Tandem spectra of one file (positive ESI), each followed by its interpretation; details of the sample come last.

{"title": "S1", "precursor_mz": 461.3641, "charge_state": "1+", "mz_array": [425.3422, 205.1232, 177.0920, 165.0916, 149.0968, 123.1171, 119.0863, 109.1015, 95.0859, 83.0858, 81.0703, 69.0702, 67.0545, 55.0547], "intensity_array": [18, 11, 7, 100, 12, 10, 7, 13, 24, 6, 28, 22, 9, 10], "ann": ["C29H45O2+ (loss of 2 H2O)", "C13H17O2+", "C11H13O2+", "C10H13O2+", "C10H13O+", "C9H15+", "C9H11+", "C8H13+", "C7H11+", "C6H11+", "C6H9+", "C5H9+", "C5H7+", "C4H7+"]}
-> The ion is C29H49O4+. (p = 1.00). RT = 7.6 min

{"title": "S2", "precursor_mz": 368.2806, "charge_state": "1+", "mz_array": [323.2217, 291.1949, 251.2492, 193.1228, 187.1546, 127.0795, 99.0804, 95.0854, 81.0702, 71.0856, 67.0545, 60.0810, 57.0704, 55.0547], "intensity_array": [12, 20, 4, 100, 4, 4, 8, 4, 7, 15, 6, 13, 5, 4], "ann": ["C19H31O4+ (loss of C2H7N)", "C18H27O3+ (loss of C3H11NO)", "", "C12H17O2+", "", "", "C6H11O+", "", "C6H9+", "C5H11+", "C5H7+", "", "C4H9+", "C4H7+"]}
-> Best ion formula, uncertain: C21H38NO4+. (p = 0.64). RT = 8.1 min

{"title": "S3", "precursor_mz": 506.3600, "charge_state": "1+", "mz_array": [506.3611, 365.3062, 240.0998, 184.0738, 181.0264, 125.0002, 104.1072, 98.9843, 95.0856, 86.0966, 81.0699, 71.0733, 67.0544, 60.0811], "intensity_array": [100, 3, 8, 32, 12, 48, 96, 8, 6, 81, 5, 11, 3, 19], "ann": ["C26H53NO6P+ (precursor)", "", "C8H19NO5P+", "C5H15NO4P+", "C5H10O5P+", "C2H6O4P+", "C5H14NO+", "H4O4P+", "C7H11+", "C5H12N+", "C6H9+", "", "", "C3H10N+"]}
-> Ion C26H53NO6P+, likely [M+H]+ of C26H52NO6P; structure open. (p = 0.94). RT = 8.0 min

{"title": "S4", "precursor_mz": 389.2693, "charge_state": "1+", "mz_array": [389.2674, 371.2579, 343.2632, 205.1224, 203.1074, 177.0917, 165.0914, 149.0969, 109.1014, 107.0858, 93.0701, 81.0701, 69.0700, 55.0546], "intensity_array": [20, 29, 10, 15, 10, 15, 100, 17, 10, 11, 12, 11, 16, 15], "ann": ["C24H37O4+ (precursor)", "C24H35O3+ (loss of H2O)", "C23H35O2+ (loss of CH2O2)", "C13H17O2+", "C13H15O2+", "C11H13O2+", "C10H13O2+", "C10H13O+", "C8H13+", "C8H11+", "C7H9+", "C6H9+", "C5H9+", "C4H7+"]}
-> The ion is C24H37O4+. (p = 1.00). RT = 8.0 min

{"title": "S5", "precursor_mz": 269.2484, "charge_state": "1+", "mz_array": [269.2478, 233.2269, 191.1799, 137.1328, 123.1173, 121.1013, 111.1172, 109.1015, 107.0858, 97.1014, 95.0858, 83.0858, 81.0701, 69.0702], "intensity_array": [20, 21, 21, 31, 67, 18, 26, 95, 22, 20, 50, 29, 25, 100], "ann": ["C17H33O2+ (precursor)", "C17H29+ (loss of 2 H2O)", "C14H23+ (loss of C3H10O2)", "C10H17+", "C9H15+", "C9H13+", "C8H15+", "C8H13+", "C8H11+", "C7H13+", "C7H11+", "C6H11+", "C6H9+", "C5H9+"]}
-> Ion C17H33O2+, likely [M+H]+ of C17H32O2; structure open. (p = 0.86). RT = 7.8 min.
Possible structures for C17H32O2 [M+H]+ (probability): CC(O)CC1C(C)(O)CCC2C(C)(C)CCCC21C (0.16); none of these (0.84)

{"title": "S6", "precursor_mz": 425.3431, "charge_state": "1+", "mz_array": [425.3423, 205.1227, 203.1064, 165.0916, 149.0972, 137.1327, 137.0967, 123.1169, 109.1015, 95.0858, 81.0701, 69.0703, 67.0545, 55.0546], "intensity_array": [17, 6, 5, 100, 5, 5, 12, 6, 17, 25, 22, 17, 15, 5], "ann": ["C29H45O2+ (precursor)", "C13H17O2+", "C13H15O2+", "C10H13O2+", "C10H13O+", "C10H17+", "C9H13O+", "C9H15+", "C8H13+", "C7H11+", "C6H9+", "C5H9+", "C5H7+", "C4H7+"]}
-> Ion C29H45O2+, likely [M+H]+ of C29H44O2; structure open. (p = 0.93). RT = 7.6 min.
Possible structures for C29H44O2 [M+H]+ (probability): alpha-Tocotrienol, CC(C)=CCCC(C)=CCCC(C)=CCCC1(C)CCc2c(C)c(O)c(C)c(C)c2O1 (0.52); C=CC(=C(C)CCC=C(C)CCCC(C)C)C1(C)CCc2c(C)c(O)c(C)c(C)c2O1 (0.03); none of these (0.45)

{"title": "S7", "precursor_mz": 309.2435, "charge_state": "1+", "mz_array": [277.2166, 121.1017, 109.1016, 107.0859, 99.0808, 95.0857, 93.0702, 91.0545, 81.0701, 79.0544, 71.0858, 69.0702, 67.0546, 55.0547], "intensity_array": [100, 38, 41, 42, 55, 63, 69, 35, 90, 67, 70, 50, 75, 50], "ann": ["C18H29O2+ (loss of CH4O)", "C9H13+", "C8H13+", "C8H11+", "C6H11O+", "C7H11+", "C7H9+", "C7H7+", "C6H9+", "C6H7+", "C5H11+", "C5H9+", "C5H7+", "C4H7+"]}
-> The ion is C19H33O3+. (p = 1.00). RT = 7.7 min

{"title": "S8", "precursor_mz": 546.3583, "charge_state": "1+", "mz_array": [546.3563, 528.3458, 184.0740, 125.0003, 104.1073, 95.0858, 93.0702, 86.0967, 81.0702, 79.0545, 71.0733, 67.0545, 60.0812, 55.0547], "intensity_array": [37, 9, 84, 28, 100, 4, 3, 42, 4, 2, 4, 4, 16, 2], "ann": ["C28H53NO7P+ (precursor)", "C28H51NO6P+ (loss of H2O)", "C5H15NO4P+", "C2H6O4P+", "C5H14NO+", "", "", "C5H12N+", "", "", "", "C5H7+", "C3H10N+", ""]}
-> [M+H]+ of LPC 20:3, C28H52NO7P (rule-based lipid annotation). RT = 7.7 min

{"title": "S9", "precursor_mz": 518.3232, "charge_state": "1+", "mz_array": [518.3240, 459.2497, 313.2749, 146.9825, 104.1073, 95.0859, 86.0967, 85.1014, 81.0702, 71.0858, 71.0733, 67.0545, 60.0812, 57.0703], "intensity_array": [39, 42, 9, 11, 100, 3, 21, 4, 4, 4, 4, 3, 3, 5], "ann": ["C24H50NNaO7P+ (precursor)", "C21H41NaO7P+ (loss of C3H9N)", "C19H37O3+", "C2H5NaO4P+", "C5H14NO+", "C7H11+", "C5H12N+", "", "", "C5H11+", "", "", "C3H10N+", "C4H9+"]}
-> [M+Na]+ of LPC 16:0, C24H50NO7P; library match, given at the level the spectrum supports. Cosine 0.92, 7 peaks. RT = 7.7 min

{"title": "S10", "precursor_mz": 518.4231, "charge_state": "1+", "mz_array": [455.3518, 411.3259, 301.2164, 299.2004, 177.0553, 155.1435, 121.1018, 119.0864, 109.1017, 107.0857, 95.0857, 93.0703, 81.0700, 69.0700], "intensity_array": [100, 15, 71, 12, 12, 28, 13, 13, 13, 25, 21, 13, 16, 21], "ann": ["C30H47O3+ (loss of C2H9NO)", "", "C20H29O2+", "", "C10H9O3+", "C10H19O+", "C9H13+", "C9H11+", "C8H13+", "C8H11+", "C7H11+", "C7H9+", "C6H9+", "C5H9+"]}
-> The ion is C32H56NO4+. (p = 0.90). RT = 7.8 min

{"title": "S11", "precursor_mz": 447.3485, "charge_state": "1+", "mz_array": [429.3359, 205.1223, 191.1066, 177.0911, 167.0704, 151.0754, 149.0961, 135.0805, 123.0805, 109.1011, 95.0856, 81.0699, 69.0700, 55.0544], "intensity_array": [12, 22, 45, 31, 7, 100, 86, 9, 8, 10, 21, 17, 11, 7], "ann": ["C28H45O3+ (loss of H2O)", "C13H17O2+", "C12H15O2+", "C11H13O2+", "C9H11O3+", "C9H11O2+", "C10H13O+", "C9H11O+", "C8H11O+", "C8H13+", "C7H11+", "C6H9+", "C5H9+", "C4H7+"]}
-> The ion is C28H47O4+. (p = 0.99). RT = 7.9 min

{"title": "S12", "precursor_mz": 464.3151, "charge_state": "1+", "mz_array": [464.3138, 446.3031, 310.3108, 292.3004, 155.0108, 98.9843, 95.0858, 84.0810, 81.0700, 70.0653, 69.0701, 67.0545, 56.0499, 55.0546], "intensity_array": [100, 40, 46, 72, 8, 13, 14, 21, 14, 8, 12, 13, 8, 13], "ann": ["C23H47NO6P+ (precursor)", "C23H45NO5P+ (loss of H2O)", "C20H40NO+", "C20H38N+", "C3H8O5P+", "H4O4P+", "C7H11+", "C5H10N+", "C6H9+", "C4H8N+", "C5H9+", "C5H7+", "C3H6N+", "C4H7+"]}
-> Ion C23H47NO6P+, likely [M+H]+ of C23H46NO6P; structure open. (p = 0.96). RT = 8.0 min.
Possible structures for C23H46NO6P [M+H]+ (probability): CCCCCC=CCC=CCCCCCCCCNCCOP(=O)(O)OCC(O)CO (in silico) (0.13); none of these (0.87)

{"title": "S13", "precursor_mz": 427.3585, "charge_state": "1+", "mz_array": [427.3584, 332.6905, 326.8062, 205.1225, 165.0915, 149.0963, 137.0963, 119.0858, 109.1013, 107.0853, 95.0857, 81.0699, 69.0700, 67.0544], "intensity_array": [5, 3, 3, 11, 100, 24, 10, 4, 6, 3, 10, 11, 8, 5], "ann": ["C29H47O2+ (precursor)", "", "", "C13H17O2+", "C10H13O2+", "C10H13O+", "C9H13O+", "", "C8H13+", "", "C7H11+", "C6H9+", "C5H9+", "C5H7+"]}
-> The ion is C29H47O2+. Likely class: Prenol lipids. (p = 1.00). RT = 8.1 min

{"title": "S14", "precursor_mz": 431.3132, "charge_state": "1+", "mz_array": [413.3018, 395.2909, 326.2696, 298.2755, 280.2653, 163.0715, 145.0613, 116.0347, 106.0502, 97.1013, 83.0858, 69.0701, 60.0448, 55.0547], "intensity_array": [64, 14, 78, 34, 19, 16, 100, 37, 96, 14, 17, 18, 54, 13], "ann": ["C22H41N2O5+ (loss of H2O)", "C22H39N2O4+ (loss of 2 H2O)", "C19H36NO3+", "C18H36NO2+", "C18H34NO+", "C5H11N2O4+", "C5H9N2O3+", "C4H6NO3+", "C3H8NO3+", "C7H13+", "C6H11+", "C5H9+", "C2H6NO+", "C4H7+"]}
-> Ion C22H43N2O6+, likely [M+H]+ of C22H42N2O6; structure open. (p = 0.97). RT = 7.7 min.
Possible structures for C22H42N2O6 [M+H]+ (probability): N-3-hydroxy-13-methyl-hexadecanoyl glycyl-serine, CC(C)CCCCCCCCCCCC(O)CC(=O)NCC(=O)NC(CO)C(=O)O (0.30); CCCCCCCCCCCCCCC(O)CC(=O)NCC(=O)NC(CO)C(=O)O (in silico) (0.03); CCCC(C)CCCCCCCCCC(O)CC(=O)NCC(=O)NC(CO)C(=O)O (0.03); none of these (0.64)

{"title": "S15", "precursor_mz": 311.2594, "charge_state": "1+", "mz_array": [279.2323, 147.1172, 121.1015, 113.0963, 109.1016, 99.0806, 95.0859, 93.0702, 81.0702, 79.0543, 71.0858, 69.0702, 67.0545, 55.0546], "intensity_array": [100, 23, 26, 21, 35, 46, 79, 28, 74, 20, 54, 23, 60, 26], "ann": ["C18H31O2+ (loss of CH4O)", "C11H15+", "C9H13+", "C7H13O+", "C8H13+", "C6H11O+", "C7H11+", "C7H9+", "C6H9+", "C6H7+", "C5H11+", "C5H9+", "C5H7+", "C4H7+"]}
-> The ion is C19H35O3+. (p = 1.00). RT = 7.6 min

{"title": "S16", "precursor_mz": 344.2805, "charge_state": "1+", "mz_array": [277.2166, 173.1177, 155.1069, 119.0857, 109.1015, 107.0859, 95.0858, 93.0702, 83.0857, 81.0701, 79.0545, 69.0701, 67.0545, 55.0546], "intensity_array": [66, 58, 27, 25, 69, 28, 53, 60, 32, 84, 40, 38, 100, 46], "ann": ["C18H29O2+ (loss of CH9NO2)", "C9H17O3+", "C9H15O2+", "C9H11+", "C8H13+", "C8H11+", "C7H11+", "C7H9+", "C6H11+", "C6H9+", "C6H7+", "C5H9+", "C5H7+", "C4H7+"]}
-> Ion C19H38NO4+, likely [M+NH4]+ of C19H34O4; structure open. (p = 0.98). RT = 7.8 min

{"title": "S17", "precursor_mz": 419.2442, "charge_state": "1+", "mz_array": [401.2316, 197.0816, 169.0864, 154.0629, 151.0765, 149.0240, 123.1171, 107.0859, 95.0858, 93.0700, 85.1014, 81.0701, 71.0858, 57.0703], "intensity_array": [12, 100, 9, 9, 10, 33, 15, 11, 18, 12, 17, 19, 37, 16], "ann": ["C24H33O5+ (loss of H2O)", "C10H13O4+", "C9H13O3+", "", "C9H11O2+", "C8H5O3+", "C9H15+", "C8H11+", "C7H11+", "C7H9+", "C6H13+", "C6H9+", "C5H11+", "C4H9+"]}
-> Best ion formula, uncertain: C24H35O6+. (p = 0.71). RT = 7.7 min

{"title": "S18", "precursor_mz": 438.2983, "charge_state": "1+", "mz_array": [438.2975, 420.2869, 364.2605, 284.2947, 266.2840, 155.0104, 98.9842, 84.0808, 83.0855, 69.0700, 58.0654, 57.0701, 56.0497, 55.0545], "intensity_array": [82, 37, 6, 49, 100, 11, 8, 27, 7, 9, 5, 6, 8, 11], "ann": ["C21H45NO6P+ (precursor)", "C21H43NO5P+ (loss of H2O)", "C18H39NO4P+ (loss of C3H6O2)", "C18H38NO+", "C18H36N+", "C3H8O5P+", "H4O4P+", "C5H10N+", "C6H11+", "", "", "", "", ""]}
-> C21H44NO6P, [M+H]+: LPE O-16:1 or an isomer (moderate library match). RT = 7.9 min

{"title": "S19", "precursor_mz": 480.3450, "charge_state": "1+", "mz_array": [480.3448, 339.2891, 240.0994, 184.0733, 181.0261, 124.9999, 104.1070, 98.9841, 86.0964, 71.0730, 69.0699, 62.0602, 60.0810, 55.0545], "intensity_array": [100, 20, 8, 35, 12, 53, 91, 9, 76, 10, 5, 6, 16, 5], "ann": ["C24H51NO6P+ (precursor)", "C21H39O3+", "C8H19NO5P+", "C5H15NO4P+", "C5H10O5P+", "C2H6O4P+", "C5H14NO+", "H4O4P+", "C5H12N+", "", "C5H9+", "C2H8NO+", "C3H10N+", "C4H7+"]}
-> The ion is C24H51NO6P+. (p = 1.00). RT = 7.9 min

{"title": "S20", "precursor_mz": 390.2767, "charge_state": "1+", "mz_array": [390.2764, 372.2642, 344.2708, 205.1229, 177.0913, 166.0946, 165.0914, 164.0835, 137.0963, 137.0603, 136.0888, 136.0522, 121.0650, 109.1016], "intensity_array": [88, 14, 7, 9, 8, 6, 100, 31, 10, 9, 11, 4, 8, 6], "ann": ["C22H36N3O3+ (precursor)", "C22H34N3O2+ (loss of H2O)", "C21H34N3O+ (loss of CH2O2)", "C13H17O2+", "C11H13O2+", "", "C10H13O2+", "C10H12O2+•", "C9H13O+", "C8H9O2+", "C9H12O+•", "", "C8H9O+", "C8H13+"]}
-> Formula only (level 4): C22H35N3O3, [M+H]+. RT = 8.1 min

{"title": "S21", "precursor_mz": 480.3106, "charge_state": "1+", "mz_array": [339.2897, 308.2961, 165.0915, 149.0967, 109.1014, 97.1013, 95.0858, 83.0858, 81.0701, 69.0701, 67.0546, 62.0604, 57.0703, 55.0546], "intensity_array": [100, 13, 29, 15, 9, 12, 25, 19, 18, 26, 13, 33, 10, 19], "ann": ["C21H39O3+", "C20H38NO+", "C10H13O2+", "C10H13O+", "C8H13+", "C7H13+", "C7H11+", "C6H11+", "C6H9+", "C5H9+", "C5H7+", "C2H8NO+", "C4H9+", "C4H7+"]}
-> Lipid: LPE 18:1 (C23H46NO7P, [M+H]+). RT = 7.8 min

{"title": "S22", "precursor_mz": 330.2650, "charge_state": "1+", "mz_array": [312.2539, 135.1170, 121.1017, 107.0857, 97.1016, 95.0858, 83.0858, 81.0701, 79.0545, 76.0395, 69.0700, 67.0544, 57.0704, 55.0546], "intensity_array": [31, 8, 9, 8, 14, 13, 18, 13, 8, 100, 24, 12, 8, 22], "ann": ["C18H34NO3+ (loss of H2O)", "C10H15+", "C9H13+", "C8H11+", "C7H13+", "C7H11+", "C6H11+", "C6H9+", "C6H7+", "C2H6NO2+", "C5H9+", "C5H7+", "C4H9+", "C4H7+"]}
-> Neutral formula C18H35NO4 ([M+H]+); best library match 3-hydroxyhexadecanoyl glycine, SMILES CCCCCCCCCCCCCC(O)CC(=O)NCC(=O)O. Branching and double-bond position are not determined by this spectrum. RT = 7.9 min

{"title": "S23", "precursor_mz": 443.3535, "charge_state": "1+", "mz_array": [443.3524, 425.3391, 205.1225, 177.0916, 165.0914, 163.1120, 149.0966, 137.0965, 109.1013, 95.0858, 93.0702, 81.0701, 69.0702, 67.0545], "intensity_array": [17, 12, 10, 9, 100, 9, 15, 11, 15, 18, 7, 21, 12, 10], "ann": ["C29H47O3+ (precursor)", "", "C13H17O2+", "C11H13O2+", "C10H13O2+", "C11H15O+", "C10H13O+", "C9H13O+", "C8H13+", "C7H11+", "C7H9+", "C6H9+", "C5H9+", "C5H7+"]}
-> The ion is C29H47O3+. (p = 1.00). RT = 8.1 min

{"title": "S24", "precursor_mz": 482.3614, "charge_state": "1+", "mz_array": [482.3608, 184.0737, 151.0756, 125.0001, 104.1072, 98.9843, 86.0965, 71.0731, 60.0811], "intensity_array": [32, 17, 8, 18, 100, 2, 30, 4, 13], "ann": ["C24H53NO6P+ (precursor)", "C5H15NO4P+", "", "C2H6O4P+", "C5H14NO+", "", "C5H12N+", "", "C3H10N+"]}
-> C24H52NO6P, seen as [M+H]+: LPC O-16:0. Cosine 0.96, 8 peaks. RT = 7.9 min

{"title": "S25", "precursor_mz": 340.2857, "charge_state": "1+", "mz_array": [295.2267, 277.2169, 161.1338, 151.1122, 107.0859, 95.0859, 95.0495, 93.0703, 91.0545, 81.0699, 81.0338, 79.0542, 69.0702, 67.0545], "intensity_array": [17, 100, 6, 14, 8, 6, 11, 12, 5, 10, 16, 5, 10, 9], "ann": ["C18H31O3+ (loss of C2H7N)", "C18H29O2+ (loss of C2H9NO)", "C12H17+", "C10H15O+", "C8H11+", "C7H11+", "C6H7O+", "C7H9+", "C7H7+", "C6H9+", "C5H5O+", "C6H7+", "C5H9+", "C5H7+"]}
-> Ion C20H38NO3+, likely [M+NH4]+ of C20H34O3; structure open. (p = 0.92). RT = 7.7 min

{"title": "S26", "precursor_mz": 375.2543, "charge_state": "1+", "mz_array": [357.2430, 311.2383, 205.1231, 191.1075, 189.0913, 185.0965, 177.0916, 151.0758, 135.0807, 123.0804, 95.0858, 93.0701, 69.0702, 55.0547], "intensity_array": [17, 9, 16, 40, 12, 15, 47, 100, 11, 9, 18, 8, 14, 8], "ann": ["C23H33O3+ (loss of H2O)", "C22H31O+ (loss of CH2O2 + H2O)", "C13H17O2+", "C12H15O2+", "C12H13O2+", "C13H13O+", "C11H13O2+", "C9H11O2+", "C9H11O+", "C8H11O+", "C7H11+", "C7H9+", "C5H9+", "C4H7+"]}
-> The ion is C23H35O4+. (p = 0.99). RT = 7.8 min

{"title": "S27", "precursor_mz": 468.3095, "charge_state": "1+", "mz_array": [433.3303, 407.2558, 327.2898, 296.2957, 98.9843, 95.0857, 85.1013, 83.0856, 81.0700, 71.0857, 67.0544, 62.0603, 57.0703, 57.0339], "intensity_array": [5, 6, 100, 13, 6, 13, 9, 5, 6, 19, 5, 31, 22, 5], "ann": ["", "C20H40O6P+ (loss of C2H7NO)", "C20H39O3+", "C19H38NO+", "H4O4P+", "C7H11+", "C6H13+", "C6H11+", "C6H9+", "C5H11+", "C5H7+", "C2H8NO+", "C4H9+", "C3H5O+"]}
-> LPE 17:0, C22H46NO7P, [M+H]+; lysophosphatidylethanolamine by its class-specific fragments. RT = 8.0 min

{"title": "S28", "precursor_mz": 454.2945, "charge_state": "1+", "mz_array": [436.2833, 393.2405, 313.2745, 282.2797, 155.0108, 98.9846, 95.0858, 85.1014, 83.0858, 81.0701, 71.0858, 62.0604, 57.0703, 57.0339], "intensity_array": [6, 7, 100, 12, 5, 6, 9, 10, 5, 6, 19, 30, 27, 5], "ann": ["C21H43NO6P+ (loss of H2O)", "C19H38O6P+ (loss of C2H7NO)", "C19H37O3+", "C18H36NO+", "C3H8O5P+", "H4O4P+", "C7H11+", "C6H13+", "C6H11+", "C6H9+", "C5H11+", "C2H8NO+", "C4H9+", "C3H5O+"]}
-> LPE 16:0, C21H44NO7P, [M+H]+; lysophosphatidylethanolamine by its class-specific fragments. RT = 7.7 min

{"title": "S29", "precursor_mz": 496.3417, "charge_state": "1+", "mz_array": [496.3409, 478.3306, 184.0739, 125.0003, 104.1073, 98.9844, 86.0967, 71.0858, 71.0732, 60.0812, 57.0703], "intensity_array": [38, 7, 92, 29, 100, 3, 54, 3, 6, 17, 5], "ann": ["C24H51NO7P+ (precursor)", "C24H49NO6P+ (loss of H2O)", "C5H15NO4P+", "C2H6O4P+", "C5H14NO+", "", "C5H12N+", "", "", "C3H10N+", "C4H9+"]}
-> Lipid: LPC 16:0 (C24H50NO7P, [M+H]+). RT = 7.7 min

{"title": "S30", "precursor_mz": 443.3537, "charge_state": "1+", "mz_array": [425.3422, 205.1225, 203.1066, 165.0916, 149.0965, 137.0964, 109.1016, 95.0859, 93.0703, 83.0859, 81.0702, 69.0702, 67.0546, 55.0547], "intensity_array": [12, 10, 5, 100, 14, 7, 15, 19, 7, 7, 26, 18, 10, 8], "ann": ["C29H45O2+ (loss of H2O)", "C13H17O2+", "C13H15O2+", "C10H13O2+", "C10H13O+", "C9H13O+", "C8H13+", "C7H11+", "C7H9+", "C6H11+", "C6H9+", "C5H9+", "C5H7+", "C4H7+"]}
-> The ion is C29H47O3+. (p = 1.00). RT = 7.6 min

{"title": "S31", "precursor_mz": 297.2433, "charge_state": "1+", "mz_array": [279.2323, 153.1277, 135.1170, 109.1014, 107.0857, 95.0858, 93.0702, 83.0856, 81.0701, 79.0543, 69.0701, 67.0545, 55.0546, 55.0182], "intensity_array": [100, 55, 30, 24, 38, 48, 40, 42, 50, 26, 86, 61, 40, 71], "ann": ["C18H31O2+ (loss of H2O)", "C10H17O+", "C10H15+", "C8H13+", "C8H11+", "C7H11+", "C7H9+", "C6H11+", "C6H9+", "C6H7+", "C5H9+", "C5H7+", "C4H7+", "C3H3O+"]}
-> The ion is C18H33O3+. (p = 1.00). RT = 8.0 min

{"title": "S32", "precursor_mz": 325.2385, "charge_state": "1+", "mz_array": [307.2274, 293.2120, 275.2011, 261.8961, 233.9001, 125.0965, 99.0806, 97.1011, 81.0700, 79.0544, 71.0857, 69.0701, 67.0546, 55.0546], "intensity_array": [11, 100, 9, 13, 9, 8, 12, 8, 15, 9, 13, 8, 10, 17], "ann": ["C19H31O3+ (loss of H2O)", "C18H29O3+ (loss of CH4O)", "C18H27O2+ (loss of CH6O2)", "", "", "C8H13O+", "C6H11O+", "C7H13+", "C6H9+", "C6H7+", "C5H11+", "C5H9+", "C5H7+", "C4H7+"]}
-> The ion is C19H33O4+. (p = 1.00). RT = 7.8 min

{"title": "S33", "precursor_mz": 522.3572, "charge_state": "1+", "mz_array": [522.3561, 504.3459, 184.0738, 125.0002, 104.1072, 98.9845, 86.0966, 71.0732, 69.0701, 60.0811, 55.0546], "intensity_array": [36, 7, 93, 29, 100, 3, 54, 6, 2, 18, 2], "ann": ["C26H53NO7P+ (precursor)", "C26H51NO6P+ (loss of H2O)", "C5H15NO4P+", "C2H6O4P+", "C5H14NO+", "", "C5H12N+", "", "", "C3H10N+", ""]}
-> Lipid: LPC 18:1 (C26H52NO7P, [M+H]+). RT = 7.9 min

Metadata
Source: Mus musculus
MS platform: Q Exactive
Dataset: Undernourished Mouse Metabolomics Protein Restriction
